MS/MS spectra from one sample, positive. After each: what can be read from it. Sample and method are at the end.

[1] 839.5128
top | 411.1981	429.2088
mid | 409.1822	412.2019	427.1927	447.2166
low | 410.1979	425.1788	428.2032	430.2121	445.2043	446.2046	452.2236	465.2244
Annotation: Unassigned. Eluted at 240 s.

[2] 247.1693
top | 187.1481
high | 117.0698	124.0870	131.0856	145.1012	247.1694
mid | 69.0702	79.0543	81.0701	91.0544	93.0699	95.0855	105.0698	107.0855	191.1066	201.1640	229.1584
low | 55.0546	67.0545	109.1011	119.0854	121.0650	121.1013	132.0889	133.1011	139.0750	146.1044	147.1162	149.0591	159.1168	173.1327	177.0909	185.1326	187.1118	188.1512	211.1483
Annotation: Composition C16H23O2+; not identified further. May be an in-source fragment. Eluted at 243 s.
Fragment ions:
- 247.1694: C16H23O2+ (precursor)
- 229.1584: C16H21O+
- 201.1640: C15H21+
- 191.1066: C12H15O2+
- 187.1481: C14H19+
- 187.1118: C13H15O+
- 185.1326: C14H17+
- 173.1327: C13H17+
- 159.1168: C12H15+
- 145.1012: C11H13+
- 139.0750: C8H11O2+
- 133.1011: C10H13+
- 131.0856: C10H11+
- 121.1013: C9H13+
- 119.0854: C9H11+
- 117.0698: C9H9+
- 109.1011: C8H13+
- 107.0855: C8H11+
- 105.0698: C8H9+
- 95.0855: C7H11+
- 93.0699: C7H9+
- 91.0544: C7H7+
- 81.0701: C6H9+
- 79.0543: C6H7+
- 69.0702: C5H9+
- 67.0545: C5H7+

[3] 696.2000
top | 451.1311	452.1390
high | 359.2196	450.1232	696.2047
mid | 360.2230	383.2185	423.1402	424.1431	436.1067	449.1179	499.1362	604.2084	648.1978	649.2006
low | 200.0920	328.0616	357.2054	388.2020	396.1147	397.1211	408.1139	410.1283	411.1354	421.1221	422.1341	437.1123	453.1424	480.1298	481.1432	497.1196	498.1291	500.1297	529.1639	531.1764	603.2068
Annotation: Not annotated. Eluted at 243 s.

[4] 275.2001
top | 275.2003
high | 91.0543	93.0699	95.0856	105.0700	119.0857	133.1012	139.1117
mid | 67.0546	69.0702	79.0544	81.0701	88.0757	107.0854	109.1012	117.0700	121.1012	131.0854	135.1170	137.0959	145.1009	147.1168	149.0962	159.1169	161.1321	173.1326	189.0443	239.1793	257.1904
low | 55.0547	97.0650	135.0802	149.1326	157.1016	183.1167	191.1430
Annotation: Composition C18H27O2+; not identified further. Class: Fatty Acyls. Eluted at 244 s.
Fragment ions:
- 275.2003: C18H27O2+ (precursor)
- 257.1904: C18H25O+
- 239.1793: C18H23+
- 191.1430: C13H19O+
- 173.1326: C13H17+
- 161.1321: C12H17+
- 159.1169: C12H15+
- 157.1016: C12H13+
- 149.1326: C11H17+
- 149.0962: C10H13O+
- 147.1168: C11H15+
- 145.1009: C11H13+
- 139.1117: C9H15O+
- 137.0959: C9H13O+
- 135.1170: C10H15+
- 135.0802: C9H11O+
- 133.1012: C10H13+
- 131.0854: C10H11+
- 121.1012: C9H13+
- 119.0857: C9H11+
- 117.0700: C9H9+
- 109.1012: C8H13+
- 107.0854: C8H11+
- 105.0700: C8H9+
- 97.0650: C6H9O+
- 95.0856: C7H11+
- 93.0699: C7H9+
- 91.0543: C7H7+
- 81.0701: C6H9+
- 79.0544: C6H7+
- 69.0702: C5H9+
- 67.0546: C5H7+
- 55.0547: C4H7+

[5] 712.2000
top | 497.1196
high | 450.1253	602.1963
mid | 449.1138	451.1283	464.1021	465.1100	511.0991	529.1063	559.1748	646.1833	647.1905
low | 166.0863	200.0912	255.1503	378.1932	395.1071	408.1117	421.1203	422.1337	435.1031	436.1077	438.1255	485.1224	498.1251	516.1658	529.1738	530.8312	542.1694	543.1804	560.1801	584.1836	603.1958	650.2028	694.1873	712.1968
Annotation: Not annotated. Eluted at 245 s.

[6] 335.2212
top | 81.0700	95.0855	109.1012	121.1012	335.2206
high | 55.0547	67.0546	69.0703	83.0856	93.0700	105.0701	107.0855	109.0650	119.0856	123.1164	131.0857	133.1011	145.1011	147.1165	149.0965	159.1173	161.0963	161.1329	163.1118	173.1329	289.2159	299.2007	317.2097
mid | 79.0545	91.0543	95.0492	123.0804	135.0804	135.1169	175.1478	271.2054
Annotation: Composition C20H31O4+; not identified further. Eluted at 245 s.
Fragment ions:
- 335.2206: C20H31O4+ (precursor)
- 317.2097: C20H29O3+
- 299.2007: C20H27O2+
- 289.2159: C19H29O2+
- 271.2054: C19H27O+
- 175.1478: C13H19+
- 173.1329: C13H17+
- 163.1118: C11H15O+
- 161.1329: C12H17+
- 161.0963: C11H13O+
- 159.1173: C12H15+
- 149.0965: C10H13O+
- 147.1165: C11H15+
- 145.1011: C11H13+
- 135.1169: C10H15+
- 135.0804: C9H11O+
- 133.1011: C10H13+
- 131.0857: C10H11+
- 123.1164: C9H15+
- 123.0804: C8H11O+
- 121.1012: C9H13+
- 119.0856: C9H11+
- 109.1012: C8H13+
- 109.0650: C7H9O+
- 107.0855: C8H11+
- 105.0701: C8H9+
- 95.0855: C7H11+
- 95.0492: C6H7O+
- 93.0700: C7H9+
- 91.0543: C7H7+
- 83.0856: C6H11+
- 81.0700: C6H9+
- 79.0545: C6H7+
- 69.0703: C5H9+
- 67.0546: C5H7+
- 55.0547: C4H7+

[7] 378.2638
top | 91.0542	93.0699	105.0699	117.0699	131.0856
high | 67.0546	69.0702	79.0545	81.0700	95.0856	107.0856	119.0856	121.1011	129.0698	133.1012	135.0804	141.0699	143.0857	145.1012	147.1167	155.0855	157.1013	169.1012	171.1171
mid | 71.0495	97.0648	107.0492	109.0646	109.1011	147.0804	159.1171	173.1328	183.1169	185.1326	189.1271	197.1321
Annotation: Likely formula C22H32O4 ([M+NH4]+, ion C22H36NO4+). Eluted at 246 s.
Fragment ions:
- 197.1321: C15H17+
- 189.1271: C13H17O+
- 185.1326: C14H17+
- 183.1169: C14H15+
- 173.1328: C13H17+
- 171.1171: C13H15+
- 169.1012: C13H13+
- 159.1171: C12H15+
- 157.1013: C12H13+
- 155.0855: C12H11+
- 147.1167: C11H15+
- 147.0804: C10H11O+
- 145.1012: C11H13+
- 143.0857: C11H11+
- 141.0699: C11H9+
- 135.0804: C9H11O+
- 133.1012: C10H13+
- 131.0856: C10H11+
- 129.0698: C10H9+
- 121.1011: C9H13+
- 119.0856: C9H11+
- 117.0699: C9H9+
- 109.1011: C8H13+
- 109.0646: C7H9O+
- 107.0856: C8H11+
- 107.0492: C7H7O+
- 105.0699: C8H9+
- 97.0648: C6H9O+
- 95.0856: C7H11+
- 93.0699: C7H9+
- 91.0542: C7H7+
- 81.0700: C6H9+
- 79.0545: C6H7+
- 71.0495: C4H7O+
- 69.0702: C5H9+
- 67.0546: C5H7+
Candidates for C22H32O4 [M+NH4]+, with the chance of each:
- Iloprost, CC#CCC(C)C(O)C=CC1C(O)CC2CC(=CCCCC(=O)O)CC21: 0.48
- other: 0.52

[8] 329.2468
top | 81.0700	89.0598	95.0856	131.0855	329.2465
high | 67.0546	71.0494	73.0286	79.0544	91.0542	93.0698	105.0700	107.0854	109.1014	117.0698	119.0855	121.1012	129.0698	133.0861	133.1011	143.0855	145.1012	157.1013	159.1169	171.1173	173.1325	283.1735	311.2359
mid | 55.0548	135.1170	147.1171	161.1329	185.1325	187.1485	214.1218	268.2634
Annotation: Composition C22H33O2+; not identified further. Eluted at 247 s.
Fragment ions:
- 329.2465: C22H33O2+ (precursor)
- 311.2359: C22H31O+
- 187.1485: C14H19+
- 185.1325: C14H17+
- 173.1325: C13H17+
- 171.1173: C13H15+
- 161.1329: C12H17+
- 159.1169: C12H15+
- 157.1013: C12H13+
- 147.1171: C11H15+
- 145.1012: C11H13+
- 143.0855: C11H11+
- 135.1170: C10H15+
- 133.1011: C10H13+
- 131.0855: C10H11+
- 129.0698: C10H9+
- 121.1012: C9H13+
- 119.0855: C9H11+
- 117.0698: C9H9+
- 109.1014: C8H13+
- 107.0854: C8H11+
- 105.0700: C8H9+
- 95.0856: C7H11+
- 93.0698: C7H9+
- 91.0542: C7H7+
- 81.0700: C6H9+
- 79.0544: C6H7+
- 73.0286: C3H5O2+
- 71.0494: C4H7O+
- 67.0546: C5H7+
- 55.0548: C4H7+

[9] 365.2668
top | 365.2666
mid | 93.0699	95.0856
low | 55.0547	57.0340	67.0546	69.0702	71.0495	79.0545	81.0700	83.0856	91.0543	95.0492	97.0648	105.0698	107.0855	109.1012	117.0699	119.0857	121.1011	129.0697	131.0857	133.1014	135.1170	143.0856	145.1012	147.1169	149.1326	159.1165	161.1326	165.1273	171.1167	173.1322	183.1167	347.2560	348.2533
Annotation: Composition C22H37O4+; not identified further. Eluted at 248 s.
Fragment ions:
- 365.2666: C22H37O4+ (precursor)
- 183.1167: C14H15+
- 173.1322: C13H17+
- 171.1167: C13H15+
- 165.1273: C11H17O+
- 161.1326: C12H17+
- 159.1165: C12H15+
- 149.1326: C11H17+
- 147.1169: C11H15+
- 145.1012: C11H13+
- 143.0856: C11H11+
- 135.1170: C10H15+
- 133.1014: C10H13+
- 131.0857: C10H11+
- 129.0697: C10H9+
- 121.1011: C9H13+
- 119.0857: C9H11+
- 117.0699: C9H9+
- 109.1012: C8H13+
- 107.0855: C8H11+
- 105.0698: C8H9+
- 97.0648: C6H9O+
- 95.0856: C7H11+
- 95.0492: C6H7O+
- 93.0699: C7H9+
- 91.0543: C7H7+
- 83.0856: C6H11+
- 81.0700: C6H9+
- 79.0545: C6H7+
- 71.0495: C4H7O+
- 69.0702: C5H9+
- 67.0546: C5H7+
- 57.0340: C3H5O+
- 55.0547: C4H7+

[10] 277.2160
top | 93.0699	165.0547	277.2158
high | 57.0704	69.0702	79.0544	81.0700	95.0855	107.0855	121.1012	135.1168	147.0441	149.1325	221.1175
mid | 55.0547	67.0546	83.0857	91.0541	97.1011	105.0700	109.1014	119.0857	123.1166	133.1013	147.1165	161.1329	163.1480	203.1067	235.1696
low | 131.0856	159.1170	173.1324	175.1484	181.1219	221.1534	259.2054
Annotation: Composition C18H29O2+; not identified further. Eluted at 249 s.
Fragment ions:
- 277.2158: C18H29O2+ (precursor)
- 259.2054: C18H27O+
- 235.1696: C15H23O2+
- 221.1534: C14H21O2+
- 181.1219: C11H17O2+
- 175.1484: C13H19+
- 173.1324: C13H17+
- 163.1480: C12H19+
- 161.1329: C12H17+
- 159.1170: C12H15+
- 149.1325: C11H17+
- 147.1165: C11H15+
- 135.1168: C10H15+
- 133.1013: C10H13+
- 131.0856: C10H11+
- 123.1166: C9H15+
- 121.1012: C9H13+
- 119.0857: C9H11+
- 109.1014: C8H13+
- 107.0855: C8H11+
- 105.0700: C8H9+
- 97.1011: C7H13+
- 95.0855: C7H11+
- 93.0699: C7H9+
- 91.0541: C7H7+
- 83.0857: C6H11+
- 81.0700: C6H9+
- 79.0544: C6H7+
- 69.0702: C5H9+
- 67.0546: C5H7+
- 57.0704: C4H9+
- 55.0547: C4H7+

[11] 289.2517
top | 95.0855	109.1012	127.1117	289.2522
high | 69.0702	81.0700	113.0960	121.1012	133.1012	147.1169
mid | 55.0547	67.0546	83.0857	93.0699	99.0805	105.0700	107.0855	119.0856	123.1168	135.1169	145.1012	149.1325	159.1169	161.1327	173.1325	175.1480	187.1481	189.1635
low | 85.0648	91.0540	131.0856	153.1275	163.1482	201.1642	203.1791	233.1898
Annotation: Composition C20H33O+; not identified further. Eluted at 252 s.
Fragment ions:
- 289.2522: C20H33O+ (precursor)
- 233.1898: C16H25O+
- 203.1791: C15H23+
- 201.1642: C15H21+
- 189.1635: C14H21+
- 187.1481: C14H19+
- 175.1480: C13H19+
- 173.1325: C13H17+
- 163.1482: C12H19+
- 161.1327: C12H17+
- 159.1169: C12H15+
- 153.1275: C10H17O+
- 149.1325: C11H17+
- 147.1169: C11H15+
- 145.1012: C11H13+
- 135.1169: C10H15+
- 133.1012: C10H13+
- 131.0856: C10H11+
- 127.1117: C8H15O+
- 123.1168: C9H15+
- 121.1012: C9H13+
- 119.0856: C9H11+
- 113.0960: C7H13O+
- 109.1012: C8H13+
- 107.0855: C8H11+
- 105.0700: C8H9+
- 99.0805: C6H11O+
- 95.0855: C7H11+
- 93.0699: C7H9+
- 91.0540: C7H7+
- 85.0648: C5H9O+
- 83.0857: C6H11+
- 81.0700: C6H9+
- 69.0702: C5H9+
- 67.0546: C5H7+
- 55.0547: C4H7+

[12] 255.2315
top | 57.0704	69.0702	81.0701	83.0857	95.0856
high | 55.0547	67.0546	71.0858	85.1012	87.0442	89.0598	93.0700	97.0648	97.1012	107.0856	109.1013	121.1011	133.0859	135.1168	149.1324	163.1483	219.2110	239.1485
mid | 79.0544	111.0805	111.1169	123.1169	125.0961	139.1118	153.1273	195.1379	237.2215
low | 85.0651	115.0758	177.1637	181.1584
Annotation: Composition C16H31O2+; not identified further. Class: Fatty Acyls. Eluted at 253 s.
Fragment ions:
- 237.2215: C16H29O+
- 219.2110: C16H27+
- 181.1584: C12H21O+
- 177.1637: C13H21+
- 153.1273: C10H17O+
- 139.1118: C9H15O+
- 135.1168: C10H15+
- 125.0961: C8H13O+
- 123.1169: C9H15+
- 121.1011: C9H13+
- 115.0758: C6H11O2+
- 111.1169: C8H15+
- 111.0805: C7H11O+
- 109.1013: C8H13+
- 107.0856: C8H11+
- 97.1012: C7H13+
- 97.0648: C6H9O+
- 95.0856: C7H11+
- 93.0700: C7H9+
- 87.0442: C4H7O2+
- 85.1012: C6H13+
- 85.0651: C5H9O+
- 83.0857: C6H11+
- 81.0701: C6H9+
- 79.0544: C6H7+
- 71.0858: C5H11+
- 69.0702: C5H9+
- 67.0546: C5H7+
- 57.0704: C4H9+
- 55.0547: C4H7+

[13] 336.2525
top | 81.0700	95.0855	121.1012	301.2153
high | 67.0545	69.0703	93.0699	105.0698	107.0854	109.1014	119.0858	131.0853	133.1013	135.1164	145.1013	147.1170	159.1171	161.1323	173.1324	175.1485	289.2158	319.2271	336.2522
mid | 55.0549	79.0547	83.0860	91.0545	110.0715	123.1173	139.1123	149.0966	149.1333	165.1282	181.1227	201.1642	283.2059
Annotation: Composition C20H34NO3+; not identified further. Eluted at 253 s.
Fragment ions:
- 336.2522: C20H34NO3+ (precursor)
- 319.2271: C20H31O3+
- 301.2153: C20H29O2+
- 289.2158: C19H29O2+
- 283.2059: C20H27O+
- 201.1642: C15H21+
- 181.1227: C11H17O2+
- 175.1485: C13H19+
- 173.1324: C13H17+
- 165.1282: C11H17O+
- 161.1323: C12H17+
- 159.1171: C12H15+
- 149.1333: C11H17+
- 149.0966: C10H13O+
- 147.1170: C11H15+
- 145.1013: C11H13+
- 139.1123: C9H15O+
- 135.1164: C10H15+
- 133.1013: C10H13+
- 131.0853: C10H11+
- 123.1173: C9H15+
- 121.1012: C9H13+
- 119.0858: C9H11+
- 109.1014: C8H13+
- 107.0854: C8H11+
- 105.0698: C8H9+
- 95.0855: C7H11+
- 93.0699: C7H9+
- 91.0545: C7H7+
- 83.0860: C6H11+
- 81.0700: C6H9+
- 79.0547: C6H7+
- 69.0703: C5H9+
- 67.0545: C5H7+
- 55.0549: C4H7+

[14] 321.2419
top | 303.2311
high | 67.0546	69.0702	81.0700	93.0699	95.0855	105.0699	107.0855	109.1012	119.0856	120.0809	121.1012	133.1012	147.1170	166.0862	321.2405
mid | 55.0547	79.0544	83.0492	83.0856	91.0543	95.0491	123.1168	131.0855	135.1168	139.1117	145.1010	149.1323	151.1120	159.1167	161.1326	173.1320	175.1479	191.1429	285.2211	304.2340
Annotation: Best formula C20H32O3 as [M+H]+; not identified further. Eluted at 254 s.
Fragment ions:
- 321.2405: C20H33O3+ (precursor)
- 303.2311: C20H31O2+
- 285.2211: C20H29O+
- 191.1429: C13H19O+
- 175.1479: C13H19+
- 173.1320: C13H17+
- 161.1326: C12H17+
- 159.1167: C12H15+
- 151.1120: C10H15O+
- 149.1323: C11H17+
- 147.1170: C11H15+
- 145.1010: C11H13+
- 139.1117: C9H15O+
- 135.1168: C10H15+
- 133.1012: C10H13+
- 131.0855: C10H11+
- 123.1168: C9H15+
- 121.1012: C9H13+
- 119.0856: C9H11+
- 109.1012: C8H13+
- 107.0855: C8H11+
- 105.0699: C8H9+
- 95.0855: C7H11+
- 95.0491: C6H7O+
- 93.0699: C7H9+
- 91.0543: C7H7+
- 83.0856: C6H11+
- 83.0492: C5H7O+
- 81.0700: C6H9+
- 79.0544: C6H7+
- 69.0702: C5H9+
- 67.0546: C5H7+
- 55.0547: C4H7+

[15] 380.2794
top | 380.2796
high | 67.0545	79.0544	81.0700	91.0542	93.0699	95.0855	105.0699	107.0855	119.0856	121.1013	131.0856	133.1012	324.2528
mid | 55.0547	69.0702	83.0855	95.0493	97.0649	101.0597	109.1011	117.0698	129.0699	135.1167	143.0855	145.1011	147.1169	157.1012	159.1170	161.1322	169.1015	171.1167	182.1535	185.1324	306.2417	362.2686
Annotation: Composition C22H38NO4+; not identified further. Eluted at 257 s.
Fragment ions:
- 380.2796: C22H38NO4+ (precursor)
- 362.2686: C22H36NO3+
- 324.2528: C19H34NO3+
- 306.2417: C19H32NO2+
- 185.1324: C14H17+
- 182.1535: C11H20NO+
- 171.1167: C13H15+
- 169.1015: C13H13+
- 161.1322: C12H17+
- 159.1170: C12H15+
- 157.1012: C12H13+
- 147.1169: C11H15+
- 145.1011: C11H13+
- 143.0855: C11H11+
- 135.1167: C10H15+
- 133.1012: C10H13+
- 131.0856: C10H11+
- 129.0699: C10H9+
- 121.1013: C9H13+
- 119.0856: C9H11+
- 117.0698: C9H9+
- 109.1011: C8H13+
- 107.0855: C8H11+
- 105.0699: C8H9+
- 101.0597: C5H9O2+
- 97.0649: C6H9O+
- 95.0855: C7H11+
- 95.0493: C6H7O+
- 93.0699: C7H9+
- 91.0542: C7H7+
- 83.0855: C6H11+
- 81.0700: C6H9+
- 79.0544: C6H7+
- 69.0702: C5H9+
- 67.0545: C5H7+
- 55.0547: C4H7+

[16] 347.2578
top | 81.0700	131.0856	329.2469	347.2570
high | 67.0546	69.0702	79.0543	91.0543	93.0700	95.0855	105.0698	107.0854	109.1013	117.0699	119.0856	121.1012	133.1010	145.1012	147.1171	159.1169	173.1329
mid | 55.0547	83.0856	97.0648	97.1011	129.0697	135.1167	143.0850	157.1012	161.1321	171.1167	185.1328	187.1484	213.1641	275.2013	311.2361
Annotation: Composition C22H35O3+; not identified further. Eluted at 259 s.
Fragment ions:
- 347.2570: C22H35O3+ (precursor)
- 329.2469: C22H33O2+
- 311.2361: C22H31O+
- 275.2013: C18H27O2+
- 213.1641: C16H21+
- 187.1484: C14H19+
- 185.1328: C14H17+
- 173.1329: C13H17+
- 171.1167: C13H15+
- 161.1321: C12H17+
- 159.1169: C12H15+
- 157.1012: C12H13+
- 147.1171: C11H15+
- 145.1012: C11H13+
- 143.0850: C11H11+
- 135.1167: C10H15+
- 133.1010: C10H13+
- 131.0856: C10H11+
- 129.0697: C10H9+
- 121.1012: C9H13+
- 119.0856: C9H11+
- 117.0699: C9H9+
- 109.1013: C8H13+
- 107.0854: C8H11+
- 105.0698: C8H9+
- 97.1011: C7H13+
- 97.0648: C6H9O+
- 95.0855: C7H11+
- 93.0700: C7H9+
- 91.0543: C7H7+
- 83.0856: C6H11+
- 81.0700: C6H9+
- 79.0543: C6H7+
- 69.0702: C5H9+
- 67.0546: C5H7+
- 55.0547: C4H7+

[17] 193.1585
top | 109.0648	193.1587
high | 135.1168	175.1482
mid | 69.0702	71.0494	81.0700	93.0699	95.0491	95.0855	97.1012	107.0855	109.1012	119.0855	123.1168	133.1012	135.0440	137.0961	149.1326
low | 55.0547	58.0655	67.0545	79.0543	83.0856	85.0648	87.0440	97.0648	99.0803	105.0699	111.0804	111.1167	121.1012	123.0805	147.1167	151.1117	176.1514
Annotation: Composition C13H21O+; not identified further. Eluted at 260 s.
Fragment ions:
- 193.1587: C13H21O+ (precursor)
- 175.1482: C13H19+
- 151.1117: C10H15O+
- 149.1326: C11H17+
- 147.1167: C11H15+
- 137.0961: C9H13O+
- 135.1168: C10H15+
- 133.1012: C10H13+
- 123.1168: C9H15+
- 123.0805: C8H11O+
- 121.1012: C9H13+
- 119.0855: C9H11+
- 111.1167: C8H15+
- 111.0804: C7H11O+
- 109.1012: C8H13+
- 109.0648: C7H9O+
- 107.0855: C8H11+
- 105.0699: C8H9+
- 99.0803: C6H11O+
- 97.1012: C7H13+
- 97.0648: C6H9O+
- 95.0855: C7H11+
- 95.0491: C6H7O+
- 93.0699: C7H9+
- 85.0648: C5H9O+
- 81.0700: C6H9+
- 71.0494: C4H7O+
- 69.0702: C5H9+
- 67.0545: C5H7+
- 55.0547: C4H7+
Candidates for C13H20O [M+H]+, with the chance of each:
- Ionone, CC(=O)C=CC1C(C)=CCCC1(C)C: 0.39
- pseudoionone, CC(=O)C=CC=C(C)CCC=C(C)C: 0.10
- 7-methyl-4-propan-2-yl-1,3,3a,4,5,7a-hexahydroinden-2-one, CC1=CCC(C(C)C)C2CC(=O)CC12: 0.04
- other: 0.47

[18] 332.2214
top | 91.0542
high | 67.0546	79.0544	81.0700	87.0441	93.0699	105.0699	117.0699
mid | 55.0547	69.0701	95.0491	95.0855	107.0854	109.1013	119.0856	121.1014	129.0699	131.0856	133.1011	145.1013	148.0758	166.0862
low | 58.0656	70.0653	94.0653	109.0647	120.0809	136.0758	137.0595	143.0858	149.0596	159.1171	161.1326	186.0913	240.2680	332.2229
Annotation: Composition C20H30NO3+; not identified further. Eluted at 261 s.
Fragment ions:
- 332.2229: C20H30NO3+ (precursor)
- 186.0913: C12H12NO+
- 166.0862: C9H12NO2+
- 161.1326: C12H17+
- 159.1171: C12H15+
- 149.0596: C9H9O2+
- 148.0758: C9H10NO+
- 145.1013: C11H13+
- 143.0858: C11H11+
- 137.0595: C8H9O2+
- 136.0758: C8H10NO+
- 133.1011: C10H13+
- 131.0856: C10H11+
- 129.0699: C10H9+
- 121.1014: C9H13+
- 120.0809: C8H10N+
- 119.0856: C9H11+
- 117.0699: C9H9+
- 109.1013: C8H13+
- 109.0647: C7H9O+
- 107.0854: C8H11+
- 105.0699: C8H9+
- 95.0855: C7H11+
- 95.0491: C6H7O+
- 94.0653: C6H8N+
- 93.0699: C7H9+
- 91.0542: C7H7+
- 87.0441: C4H7O2+
- 81.0700: C6H9+
- 79.0544: C6H7+
- 70.0653: C4H8N+
- 69.0701: C5H9+
- 67.0546: C5H7+
- 58.0656: C3H8N+
- 55.0547: C4H7+

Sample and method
Source given for the study: environmental samples
Acquired on: Q Exactive
Preparation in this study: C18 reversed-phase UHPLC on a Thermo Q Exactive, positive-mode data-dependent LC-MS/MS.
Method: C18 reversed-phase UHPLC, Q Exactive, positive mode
Study: EMP 500 Metabolomics
